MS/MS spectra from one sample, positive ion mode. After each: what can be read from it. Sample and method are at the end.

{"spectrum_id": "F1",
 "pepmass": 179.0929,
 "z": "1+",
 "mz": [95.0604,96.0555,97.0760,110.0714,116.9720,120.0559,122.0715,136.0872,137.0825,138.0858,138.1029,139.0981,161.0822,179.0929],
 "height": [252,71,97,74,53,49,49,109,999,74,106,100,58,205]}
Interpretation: Ion formula C8H11N4O+; adduct and structure open. Estimated probability 0.96. Observed at 7.4 min.
Peak assignments: 95.0604 C5H7N2+; 96.0555 C4H6N3+; 97.0760 C5H9N2+; 110.0714 C5H8N3+; 120.0559 C6H6N3+; 122.0715 C6H8N3+; 136.0872 C7H10N3+; 137.0825 C6H9N4+; 161.0822 C8H9N4+; 179.0929 C8H11N4O+ precursor

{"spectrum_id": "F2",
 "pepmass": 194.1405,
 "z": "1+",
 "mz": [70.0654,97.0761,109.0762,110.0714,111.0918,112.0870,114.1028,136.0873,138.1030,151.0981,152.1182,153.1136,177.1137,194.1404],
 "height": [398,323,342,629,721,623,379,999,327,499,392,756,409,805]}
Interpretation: Ion formula C9H16N5+; adduct and structure open. Estimated probability 0.99. Observed at 7.4 min.
Peak assignments: 70.0654 C4H8N+; 97.0761 C5H9N2+; 109.0762 C6H9N2+; 110.0714 C5H8N3+; 111.0918 C6H11N2+; 112.0870 C5H10N3+; 114.1028 C5H12N3+; 136.0873 C7H10N3+; 138.1030 C7H12N3+; 151.0981 C7H11N4+; 152.1182 C8H14N3+; 153.1136 C7H13N4+; 194.1404 C9H16N5+ precursor

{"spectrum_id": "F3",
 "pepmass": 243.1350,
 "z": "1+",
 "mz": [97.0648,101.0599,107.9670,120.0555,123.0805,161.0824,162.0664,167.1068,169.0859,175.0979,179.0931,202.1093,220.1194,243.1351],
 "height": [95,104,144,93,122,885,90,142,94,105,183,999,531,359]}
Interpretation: Ion formula C12H15N6+; adduct and structure open. Another ion of the same compound would help confirm this. Estimated probability 0.93. Observed at 7.4 min.
Peak assignments: 120.0555 C6H6N3+; 161.0824 C8H9N4+; 175.0979 C9H11N4+; 202.1093 C10H12N5+; 243.1351 C12H15N6+ precursor

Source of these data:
Source: Homo sapiens
Mass spectrometer: Q Exactive
Study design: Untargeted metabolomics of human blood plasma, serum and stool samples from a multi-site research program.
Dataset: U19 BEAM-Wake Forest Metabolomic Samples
